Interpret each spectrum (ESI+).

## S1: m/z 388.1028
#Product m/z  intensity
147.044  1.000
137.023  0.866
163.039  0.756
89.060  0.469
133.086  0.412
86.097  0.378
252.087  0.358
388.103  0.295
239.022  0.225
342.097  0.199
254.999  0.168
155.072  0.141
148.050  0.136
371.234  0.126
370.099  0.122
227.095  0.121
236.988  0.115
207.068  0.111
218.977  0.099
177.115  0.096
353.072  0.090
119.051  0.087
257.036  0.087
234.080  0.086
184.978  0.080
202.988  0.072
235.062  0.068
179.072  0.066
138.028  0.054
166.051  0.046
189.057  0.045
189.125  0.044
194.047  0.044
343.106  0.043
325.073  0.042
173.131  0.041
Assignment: Likely formula C19H17NO8 ([M+H]+, ion C19H18NO8+). Estimated probability 0.94. It comes off at 1.9 min.
Annotated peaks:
89.060 = C4H9O2+
137.023 = C7H5O3+
147.044 = C9H7O2+
155.072 = C11H9N+•
163.039 = C9H7O3+
207.068 = C14H9NO+•
252.087 = C12H14NO5+
342.097 = C18H16NO6+
388.103 = C19H18NO8+ precursor

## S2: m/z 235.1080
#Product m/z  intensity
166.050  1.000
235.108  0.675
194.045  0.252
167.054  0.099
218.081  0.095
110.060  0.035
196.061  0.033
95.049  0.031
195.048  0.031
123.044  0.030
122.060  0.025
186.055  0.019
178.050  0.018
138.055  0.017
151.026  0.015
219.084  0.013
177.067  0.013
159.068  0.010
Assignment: Likely formula C12H14N2O3 ([M+H]+, ion C12H15N2O3+). Estimated probability 0.75. It comes off at 2.0 min.
Annotated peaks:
166.050 = C8H8NO3+
218.081 = C12H12NO3+
235.108 = C12H15N2O3+ precursor

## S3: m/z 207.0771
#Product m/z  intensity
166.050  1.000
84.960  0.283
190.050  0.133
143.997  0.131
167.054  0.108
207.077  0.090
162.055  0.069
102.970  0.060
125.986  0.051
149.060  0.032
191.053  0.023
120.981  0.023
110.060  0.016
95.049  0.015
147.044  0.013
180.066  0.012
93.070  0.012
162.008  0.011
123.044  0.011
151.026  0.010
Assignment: Composition C10H11N2O3+; not identified further. Estimated probability 0.93. It comes off at 2.3 min.
Annotated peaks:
162.055 = C9H8NO2+
166.050 = C8H8NO3+
190.050 = C10H8NO3+
207.077 = C10H11N2O3+ precursor

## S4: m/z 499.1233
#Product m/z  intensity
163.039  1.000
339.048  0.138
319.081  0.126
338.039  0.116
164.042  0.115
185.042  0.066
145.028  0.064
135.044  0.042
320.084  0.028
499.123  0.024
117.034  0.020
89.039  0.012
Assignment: Composition C25H23O11+; not identified further. Likely class: Organooxygen compounds. Estimated probability 1.00. It comes off at 2.7 min.
Annotated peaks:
135.044 = C8H7O2+
145.028 = C9H5O2+
163.039 = C9H7O3+
319.081 = C16H15O7+
499.123 = C25H23O11+ precursor

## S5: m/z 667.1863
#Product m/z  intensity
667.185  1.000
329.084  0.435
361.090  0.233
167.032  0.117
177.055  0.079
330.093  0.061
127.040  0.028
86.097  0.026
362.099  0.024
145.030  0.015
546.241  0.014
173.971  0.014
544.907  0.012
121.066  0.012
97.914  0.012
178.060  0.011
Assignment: Likely formula C28H36O17 ([M+Na]+, ion C28H36NaO17+). Estimated probability 0.93. It comes off at 2.8 min.
Annotated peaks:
167.032 = C6H8NaO4+
177.055 = C10H9O3+
329.084 = C12H18NaO9+
361.090 = C16H18NaO8+
667.185 = C28H36NaO17+ precursor

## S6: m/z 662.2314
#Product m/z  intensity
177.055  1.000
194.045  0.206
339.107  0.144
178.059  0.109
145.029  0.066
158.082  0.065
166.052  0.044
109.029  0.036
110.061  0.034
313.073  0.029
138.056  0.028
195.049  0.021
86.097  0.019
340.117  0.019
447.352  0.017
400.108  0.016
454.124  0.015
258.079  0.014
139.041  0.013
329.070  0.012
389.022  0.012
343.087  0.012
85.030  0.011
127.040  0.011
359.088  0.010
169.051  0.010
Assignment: Composition C28H40NO17+; not identified further. Estimated probability 1.00. It comes off at 2.8 min.
Annotated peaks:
145.029 = C9H5O2+
158.082 = C7H12NO3+
177.055 = C10H9O3+
194.045 = C9H8NO4+
339.107 = C16H19O8+

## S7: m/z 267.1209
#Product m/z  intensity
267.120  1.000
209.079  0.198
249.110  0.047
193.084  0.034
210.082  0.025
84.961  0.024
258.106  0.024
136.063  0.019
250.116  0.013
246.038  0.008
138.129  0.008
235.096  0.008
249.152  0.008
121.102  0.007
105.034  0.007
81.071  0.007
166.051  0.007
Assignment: Likely formula C12H20O5 ([M+Na]+, ion C12H20NaO5+). Estimated probability 0.92. It comes off at 2.8 min.
Annotated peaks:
193.084 = C9H14NaO3+
209.079 = C9H14NaO4+
249.110 = C12H18NaO4+
267.120 = C12H20NaO5+ precursor

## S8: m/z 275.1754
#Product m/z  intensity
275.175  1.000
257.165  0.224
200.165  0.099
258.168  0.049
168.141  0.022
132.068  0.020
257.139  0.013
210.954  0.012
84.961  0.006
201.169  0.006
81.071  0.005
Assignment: Composition C16H23N2O2+; not identified further. Estimated probability 0.97. It comes off at 2.9 min.
Annotated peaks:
257.165 = C16H21N2O+
275.175 = C16H23N2O2+ precursor

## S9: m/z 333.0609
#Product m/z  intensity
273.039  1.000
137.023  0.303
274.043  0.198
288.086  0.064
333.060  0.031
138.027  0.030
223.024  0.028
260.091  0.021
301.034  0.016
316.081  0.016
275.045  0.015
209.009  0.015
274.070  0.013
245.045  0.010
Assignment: Likely formula C16H12O8 ([M+H]+, ion C16H13O8+). Estimated probability 0.93. It comes off at 2.9 min.
Possible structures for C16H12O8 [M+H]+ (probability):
COC(=O)C12Oc3cccc(O)c3C(=O)C1=C(O)OC=C(C)C2=O: 13%
COC1(C(=O)c2ccc(O)c(O)c2)Oc2cc(O)cc(O)c2C1=O: 4%
Xanthepinone, COC(=O)C1(O)C(=O)C(C)=COc2oc3cccc(O)c3c(=O)c21: 3%
other: 80%
Annotated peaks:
137.023 = C7H5O3+
273.039 = C14H9O6+
333.060 = C16H13O8+ precursor

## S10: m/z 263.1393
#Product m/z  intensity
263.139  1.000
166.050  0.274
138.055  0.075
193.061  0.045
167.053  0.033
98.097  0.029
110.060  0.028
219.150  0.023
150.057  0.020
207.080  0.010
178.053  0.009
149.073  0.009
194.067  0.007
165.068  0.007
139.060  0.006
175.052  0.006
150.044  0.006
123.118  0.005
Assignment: Likely formula C14H18N2O3 ([M+H]+, ion C14H19N2O3+). Likely class: Benzodiazepines. Estimated probability 0.90. It comes off at 3.3 min.
Annotated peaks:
98.097 = C6H12N+
110.060 = C6H8NO+
138.055 = C7H8NO2+
166.050 = C8H8NO3+
193.061 = C9H9N2O3+
219.150 = C13H19N2O+
263.139 = C14H19N2O3+ precursor

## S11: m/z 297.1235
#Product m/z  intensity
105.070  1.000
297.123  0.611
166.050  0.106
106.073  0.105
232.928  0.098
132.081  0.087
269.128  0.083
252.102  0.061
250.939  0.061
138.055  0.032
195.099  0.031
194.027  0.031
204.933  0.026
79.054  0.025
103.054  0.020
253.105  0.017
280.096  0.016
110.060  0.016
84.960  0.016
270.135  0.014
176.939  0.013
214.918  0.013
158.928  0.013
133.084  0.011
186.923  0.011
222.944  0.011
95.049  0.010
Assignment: Best ion formula, uncertain: C17H17N2O3+. Estimated probability 0.83. It comes off at 3.4 min.
Possible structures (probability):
CCc1cc(=O)oc2nc(CCc3ccccc3)[nH]c(=O)c12 as [M+H]+: 5%
COc1cc2c(cc1O)N=CC1CC3C=CC=CC3N1C2=O as [M+H]+: 4%
O=C(O)C1=CC(=CC=NCCc2ccccc2)CC(C(=O)O)N1 as [M+H-H2O]+: 4%
other: 87%
Annotated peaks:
105.070 = C8H9+
132.081 = C9H10N+
166.050 = C8H8NO3+
252.102 = C16H14NO2+
269.128 = C16H17N2O2+
297.123 = C17H17N2O3+ precursor

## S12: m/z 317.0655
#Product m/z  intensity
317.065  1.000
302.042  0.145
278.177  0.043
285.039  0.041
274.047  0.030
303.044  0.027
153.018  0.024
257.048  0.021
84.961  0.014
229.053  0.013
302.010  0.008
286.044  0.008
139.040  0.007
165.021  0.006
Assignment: Composition C16H13O7+; not identified further. Likely class: Flavonoids. Estimated probability 1.00. It comes off at 3.8 min.
Annotated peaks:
153.018 = C7H5O4+
274.047 = C14H10O6+•
285.039 = C15H9O6+
302.042 = C15H10O7+•
317.065 = C16H13O7+ precursor

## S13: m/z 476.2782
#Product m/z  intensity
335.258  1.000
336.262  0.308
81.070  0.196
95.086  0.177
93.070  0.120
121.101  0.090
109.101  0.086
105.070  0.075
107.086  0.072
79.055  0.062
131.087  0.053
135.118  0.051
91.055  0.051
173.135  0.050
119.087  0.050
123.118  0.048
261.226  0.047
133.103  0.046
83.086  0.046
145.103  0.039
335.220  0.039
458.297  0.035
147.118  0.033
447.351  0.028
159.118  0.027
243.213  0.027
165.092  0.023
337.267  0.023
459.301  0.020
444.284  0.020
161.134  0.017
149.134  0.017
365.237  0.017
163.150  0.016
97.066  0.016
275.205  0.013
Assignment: Composition C23H43NO7P+; not identified further. Estimated probability 1.00. It comes off at 4.2 min.
Annotated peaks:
79.055 = C6H7+
81.070 = C6H9+
83.086 = C6H11+
91.055 = C7H7+
93.070 = C7H9+
95.086 = C7H11+
105.070 = C8H9+
107.086 = C8H11+
109.101 = C8H13+
121.101 = C9H13+
335.258 = C21H35O3+

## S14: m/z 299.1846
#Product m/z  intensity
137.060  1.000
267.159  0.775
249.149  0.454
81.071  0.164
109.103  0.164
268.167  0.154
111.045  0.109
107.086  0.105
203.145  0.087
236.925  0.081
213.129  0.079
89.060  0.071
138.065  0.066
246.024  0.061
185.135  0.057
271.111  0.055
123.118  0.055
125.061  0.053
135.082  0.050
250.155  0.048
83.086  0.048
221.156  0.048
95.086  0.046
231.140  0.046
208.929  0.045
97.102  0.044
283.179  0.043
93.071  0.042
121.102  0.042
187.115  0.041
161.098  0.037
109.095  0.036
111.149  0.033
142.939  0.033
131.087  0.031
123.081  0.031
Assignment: Likely formula C16H26O5 ([M+H]+, ion C16H27O5+). Estimated probability 0.93. It comes off at 4.5 min.
Possible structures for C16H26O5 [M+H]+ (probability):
9-(2-methoxy-3,4-dimethyl-5-oxofuran-2-yl)nonanoic acid, COC1(CCCCCCCCC(=O)O)OC(=O)C(C)=C1C (in silico): 13%
other: 87%
Annotated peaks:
81.071 = C6H9+
83.086 = C6H11+
89.060 = C4H9O2+
95.086 = C7H11+
97.102 = C7H13+
107.086 = C8H11+
121.102 = C9H13+
137.060 = C8H9O2+
249.149 = C15H21O3+
267.159 = C15H23O4+
268.167 = C15H24O4+•

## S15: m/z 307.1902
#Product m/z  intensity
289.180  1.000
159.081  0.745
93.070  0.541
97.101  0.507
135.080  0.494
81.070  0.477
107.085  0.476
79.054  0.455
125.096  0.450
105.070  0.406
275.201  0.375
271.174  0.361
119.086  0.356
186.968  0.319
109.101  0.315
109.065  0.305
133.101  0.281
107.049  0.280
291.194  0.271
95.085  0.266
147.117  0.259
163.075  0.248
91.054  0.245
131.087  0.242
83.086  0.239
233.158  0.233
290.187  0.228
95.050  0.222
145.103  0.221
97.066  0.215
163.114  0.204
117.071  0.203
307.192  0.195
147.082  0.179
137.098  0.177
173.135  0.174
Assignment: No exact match. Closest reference: 8-[3-oxo-2-[(E)-pent-2-enyl]cyclopenten-1-yl]octanoic acid, CCC=CCC1=C(CCCCCCCC(=O)O)CCC1=O ([M+H]+ 293.2111), shifted by +13.9793 (+O -H2). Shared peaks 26, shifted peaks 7. Likely C18H26O4, observed as [M+H]+. The scaffold is a hypothesis. It comes off at 4.5 min.
Annotated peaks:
79.054 = C6H7+
81.070 = C6H9+
91.054 = C7H7+
93.070 = C7H9+
95.050 = C6H7O+
95.085 = C7H11+
97.066 = C6H9O+
105.070 = C8H9+
107.049 = C7H7O+
107.085 = C8H11+
109.065 = C7H9O+
109.101 = C8H13+
119.086 = C9H11+
133.101 = C10H13+
135.080 = C9H11O+
147.117 = C11H15+
159.081 = C11H11O+
163.075 = C10H11O2+
289.180 = C18H25O3+
290.187 = C18H26O3+•
307.192 = C18H27O4+ precursor

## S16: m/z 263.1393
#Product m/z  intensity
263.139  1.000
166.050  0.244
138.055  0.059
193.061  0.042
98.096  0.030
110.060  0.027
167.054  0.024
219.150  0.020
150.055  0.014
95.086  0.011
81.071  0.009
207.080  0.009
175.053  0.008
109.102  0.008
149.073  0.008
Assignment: Likely formula C14H18N2O3 ([M+H]+, ion C14H19N2O3+). Estimated probability 0.90. It comes off at 4.8 min.
Annotated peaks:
95.086 = C7H11+
98.096 = C6H12N+
110.060 = C6H8NO+
138.055 = C7H8NO2+
150.055 = C8H8NO2+
166.050 = C8H8NO3+
193.061 = C9H9N2O3+
219.150 = C13H19N2O+
263.139 = C14H19N2O3+ precursor

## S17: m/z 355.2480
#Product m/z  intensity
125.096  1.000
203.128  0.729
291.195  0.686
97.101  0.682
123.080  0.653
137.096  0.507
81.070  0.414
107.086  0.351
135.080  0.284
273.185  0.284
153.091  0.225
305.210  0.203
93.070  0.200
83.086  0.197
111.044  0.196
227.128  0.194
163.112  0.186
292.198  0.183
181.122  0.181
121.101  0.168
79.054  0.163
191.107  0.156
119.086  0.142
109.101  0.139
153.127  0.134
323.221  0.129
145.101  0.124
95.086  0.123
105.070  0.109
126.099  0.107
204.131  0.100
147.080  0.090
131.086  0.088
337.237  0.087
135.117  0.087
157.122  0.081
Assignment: Likely formula C20H34O5 ([M+H]+, ion C20H35O5+). Estimated probability 0.93. It comes off at 5.0 min.
Annotated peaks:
79.054 = C6H7+
81.070 = C6H9+
83.086 = C6H11+
93.070 = C7H9+
95.086 = C7H11+
97.101 = C7H13+
105.070 = C8H9+
107.086 = C8H11+
109.101 = C8H13+
111.044 = C6H7O2+
119.086 = C9H11+
121.101 = C9H13+
123.080 = C8H11O+
125.096 = C8H13O+
131.086 = C10H11+
135.080 = C9H11O+
135.117 = C10H15+
137.096 = C9H13O+
145.101 = C11H13+
147.080 = C10H11O+
153.091 = C9H13O2+
153.127 = C10H17O+
157.122 = C9H17O2+
163.112 = C11H15O+
181.122 = C11H17O2+
191.107 = C12H15O2+
203.128 = C10H19O4+
227.128 = C12H19O4+
273.185 = C18H25O2+
291.195 = C18H27O3+
305.210 = C19H29O3+
323.221 = C19H31O4+
337.237 = C20H33O4+

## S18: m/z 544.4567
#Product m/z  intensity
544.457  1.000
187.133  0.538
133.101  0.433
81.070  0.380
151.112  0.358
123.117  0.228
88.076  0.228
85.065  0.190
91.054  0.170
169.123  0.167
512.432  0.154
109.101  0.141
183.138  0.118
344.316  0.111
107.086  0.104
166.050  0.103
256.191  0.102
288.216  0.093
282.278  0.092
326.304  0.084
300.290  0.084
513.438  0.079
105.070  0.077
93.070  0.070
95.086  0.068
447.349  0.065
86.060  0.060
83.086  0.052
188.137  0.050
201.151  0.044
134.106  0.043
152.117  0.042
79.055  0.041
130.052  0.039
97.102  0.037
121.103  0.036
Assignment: Best ion formula, uncertain: C31H62NO6+. Estimated probability 0.88. It comes off at 5.4 min.
Annotated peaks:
79.055 = C6H7+
81.070 = C6H9+
83.086 = C6H11+
85.065 = C5H9O+
86.060 = C4H8NO+
88.076 = C4H10NO+
91.054 = C7H7+
93.070 = C7H9+
95.086 = C7H11+
97.102 = C7H13+
105.070 = C8H9+
107.086 = C8H11+
109.101 = C8H13+
123.117 = C9H15+
133.101 = C10H13+
151.112 = C10H15O+
166.050 = C8H8NO3+
169.123 = C10H17O2+
183.138 = C11H19O2+
187.133 = C10H19O3+
256.191 = C14H26NO3+
282.278 = C18H36NO+
288.216 = C15H30NO4+
300.290 = C18H38NO2+
326.304 = C20H40NO2+
344.316 = C20H42NO3+
512.432 = C30H58NO5+
544.457 = C31H62NO6+ precursor

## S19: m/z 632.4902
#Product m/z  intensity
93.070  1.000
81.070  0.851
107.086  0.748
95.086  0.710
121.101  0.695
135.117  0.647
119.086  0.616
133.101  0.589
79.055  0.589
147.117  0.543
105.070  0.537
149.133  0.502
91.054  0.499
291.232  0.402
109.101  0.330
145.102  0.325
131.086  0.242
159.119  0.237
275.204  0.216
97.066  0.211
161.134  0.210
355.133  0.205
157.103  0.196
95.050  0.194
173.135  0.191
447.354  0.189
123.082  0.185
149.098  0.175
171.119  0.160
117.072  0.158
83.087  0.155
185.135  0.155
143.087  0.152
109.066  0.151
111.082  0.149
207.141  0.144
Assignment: Ion C38H66NO6+; neutral C38H65NO6, RDBE 7; structure open. It comes off at 6.4 min.
Annotated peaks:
79.055 = C6H7+
81.070 = C6H9+
83.087 = C6H11+
91.054 = C7H7+
93.070 = C7H9+
95.086 = C7H11+
97.066 = C6H9O+
105.070 = C8H9+
107.086 = C8H11+
109.101 = C8H13+
119.086 = C9H11+
121.101 = C9H13+
131.086 = C10H11+
133.101 = C10H13+
135.117 = C10H15+
145.102 = C11H13+
147.117 = C11H15+
149.133 = C11H17+
291.232 = C19H31O2+

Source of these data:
Sample origin: Zea mays
Acquired on: Q-Exactive
Preparation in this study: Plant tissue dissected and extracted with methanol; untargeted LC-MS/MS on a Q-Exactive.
Material: corn plant tissue
Treatment: untreated control
Extract: methanol
Project: Corn-Bacillus Interaction V
Tags: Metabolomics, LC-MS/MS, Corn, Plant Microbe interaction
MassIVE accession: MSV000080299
